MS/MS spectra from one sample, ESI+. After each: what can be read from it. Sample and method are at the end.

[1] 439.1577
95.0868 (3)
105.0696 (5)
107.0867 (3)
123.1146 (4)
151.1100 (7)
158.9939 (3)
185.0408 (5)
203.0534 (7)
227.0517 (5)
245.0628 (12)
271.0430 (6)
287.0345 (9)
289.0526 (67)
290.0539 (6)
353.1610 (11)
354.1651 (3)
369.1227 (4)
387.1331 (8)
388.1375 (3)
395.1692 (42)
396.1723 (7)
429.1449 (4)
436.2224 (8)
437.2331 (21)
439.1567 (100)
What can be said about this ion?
Peaks explained: 395.1692 C18H28NaO8+, 289.0526 C9H14NaO9+, 245.0628 C8H14NaO7+. C19H28NaO10+; most likely C19H28O10 as [M+Na]+. No structure assigned. Retention 3.5 min.

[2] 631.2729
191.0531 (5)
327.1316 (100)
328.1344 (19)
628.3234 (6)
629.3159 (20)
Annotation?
No confident match or formula. Retention 3.9 min.

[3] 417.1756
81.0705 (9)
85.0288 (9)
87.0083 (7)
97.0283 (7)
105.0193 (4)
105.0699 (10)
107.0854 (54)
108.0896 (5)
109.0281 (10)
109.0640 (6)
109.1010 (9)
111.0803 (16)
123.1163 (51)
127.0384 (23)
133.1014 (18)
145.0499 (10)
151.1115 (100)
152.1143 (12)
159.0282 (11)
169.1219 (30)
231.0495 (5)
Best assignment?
Main product ions: 151.1115 C10H15O+, 107.0854 C8H11+. C19H29O10+; most likely C19H28O10 as [M+H]+. No structure assigned. Retention 3.5 min.

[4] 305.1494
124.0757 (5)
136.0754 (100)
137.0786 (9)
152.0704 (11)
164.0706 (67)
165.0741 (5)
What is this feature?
Fragments: 164.0706 C9H10NO2+, 136.0754 C8H10NO+. Composition C16H21N2O4+; not identified further. Retention 3.9 min.

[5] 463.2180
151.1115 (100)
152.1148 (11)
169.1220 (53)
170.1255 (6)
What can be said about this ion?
Composition C21H35O11+; not identified further. Retention 3.6 min.

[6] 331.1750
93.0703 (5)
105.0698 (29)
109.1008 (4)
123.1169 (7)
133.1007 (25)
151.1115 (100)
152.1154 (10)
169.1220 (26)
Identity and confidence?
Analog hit: 3,5,5-Trimethyl-4-[3-(beta-D-glucopyranosyloxy)butyl]-2-cyclohexene-1-one | CC1=CC(=O)CC(C)(C)C1CCC(C)OC1OC(CO)C(O)C(O)C1O | [M+H]+ | delta -42.0470 | -C3H6. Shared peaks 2, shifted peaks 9. Formula C16H26O7, [M+H]+. Treat the relationship as a lead only. Retention 3.6 min.

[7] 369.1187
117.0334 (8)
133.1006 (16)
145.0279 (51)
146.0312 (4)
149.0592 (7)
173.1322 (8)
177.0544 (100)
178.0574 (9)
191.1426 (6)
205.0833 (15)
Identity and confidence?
Level 3: C17H20O9 | [M+H]+ | 4-Feruloylquinic acid or isomer | OC1CC(O)(C(=O)O)CC(O)C1OC(=O)C=Cc1ccc(O)c(OC)c1 Could also be 3-O-Feruloylquinic acid (COc1cc(C=CC(=O)OC2CC(O)(C(=O)O)CC(O)C2O)ccc1O). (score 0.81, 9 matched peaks). Retention 3.4 min.

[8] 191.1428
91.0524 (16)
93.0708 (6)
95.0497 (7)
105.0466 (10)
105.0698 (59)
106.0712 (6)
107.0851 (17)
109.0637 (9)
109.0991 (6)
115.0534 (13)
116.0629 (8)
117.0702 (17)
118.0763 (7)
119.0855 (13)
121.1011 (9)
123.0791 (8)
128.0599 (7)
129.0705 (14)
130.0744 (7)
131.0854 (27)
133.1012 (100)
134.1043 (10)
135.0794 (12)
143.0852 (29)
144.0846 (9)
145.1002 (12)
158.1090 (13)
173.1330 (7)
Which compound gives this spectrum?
Fragments: 143.0852 C11H11+, 133.1012 C10H13+, 131.0854 C10H11+, 117.0702 C9H9+, 107.0851 C8H11+, 105.0698 C8H9+. Composition C13H19O+; not identified further. Retention 3.4 min.

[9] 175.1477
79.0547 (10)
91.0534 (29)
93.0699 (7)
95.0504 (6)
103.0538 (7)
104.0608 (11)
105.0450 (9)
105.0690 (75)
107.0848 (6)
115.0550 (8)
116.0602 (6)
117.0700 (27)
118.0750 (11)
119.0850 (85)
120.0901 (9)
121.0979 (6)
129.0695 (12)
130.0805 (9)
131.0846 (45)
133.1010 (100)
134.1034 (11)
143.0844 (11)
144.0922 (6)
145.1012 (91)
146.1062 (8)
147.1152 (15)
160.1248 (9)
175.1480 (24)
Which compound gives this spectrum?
Peaks explained: 145.1012 C11H13+, 133.1010 C10H13+, 119.0850 C9H11+. Composition C13H19+; not identified further. Retention 3.9 min.

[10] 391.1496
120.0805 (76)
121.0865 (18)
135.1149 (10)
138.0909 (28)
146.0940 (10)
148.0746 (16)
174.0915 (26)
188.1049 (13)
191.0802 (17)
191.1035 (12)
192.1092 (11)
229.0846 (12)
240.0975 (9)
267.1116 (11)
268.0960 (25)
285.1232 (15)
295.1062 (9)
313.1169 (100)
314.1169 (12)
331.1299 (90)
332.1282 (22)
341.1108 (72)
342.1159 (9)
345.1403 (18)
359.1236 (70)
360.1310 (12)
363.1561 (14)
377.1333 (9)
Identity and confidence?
Main product ions: 359.1236 C18H19N2O6+, 341.1108 C18H17N2O5+, 331.1299 C17H19N2O5+, 313.1169 C17H17N2O4+, 138.0909 C8H12NO+, 120.0805 C8H10N+. C19H23N2O7+; most likely C19H22N2O7 as [M+H]+. No structure assigned. Retention 3.6 min.

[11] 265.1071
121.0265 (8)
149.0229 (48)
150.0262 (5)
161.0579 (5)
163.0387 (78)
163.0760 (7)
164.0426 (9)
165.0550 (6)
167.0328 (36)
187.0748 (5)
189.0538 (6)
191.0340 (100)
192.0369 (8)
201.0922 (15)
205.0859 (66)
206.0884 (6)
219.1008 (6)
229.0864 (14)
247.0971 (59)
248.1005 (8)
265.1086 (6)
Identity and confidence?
Fragment formulas: 247.0971 C14H15O4+, 205.0859 C12H13O3+, 191.0340 C10H7O4+, 163.0387 C9H7O3+. Composition C14H17O5+; not identified further. Retention 3.4 min.

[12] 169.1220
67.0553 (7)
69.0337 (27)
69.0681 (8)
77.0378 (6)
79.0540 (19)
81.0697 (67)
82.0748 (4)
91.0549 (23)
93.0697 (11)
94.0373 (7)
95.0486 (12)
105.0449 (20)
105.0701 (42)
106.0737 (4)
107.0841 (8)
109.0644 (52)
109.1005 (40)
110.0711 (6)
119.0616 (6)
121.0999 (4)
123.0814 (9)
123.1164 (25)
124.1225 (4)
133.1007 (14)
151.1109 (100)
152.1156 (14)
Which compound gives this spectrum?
Assigned ions: 151.1109 C10H15O+, 109.0644 C7H9O+, 81.0697 C6H9+. Composition C10H17O2+; not identified further. May be an in-source fragment of scan 6. Retention 3.6 min.

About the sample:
Source given for the study: food metagenome
Mass spectrometer: maXis
Sample: material: dill; method: dilution 1x
Dataset: GFOP - subsets - Qemistree
Tags: food, global foodomics
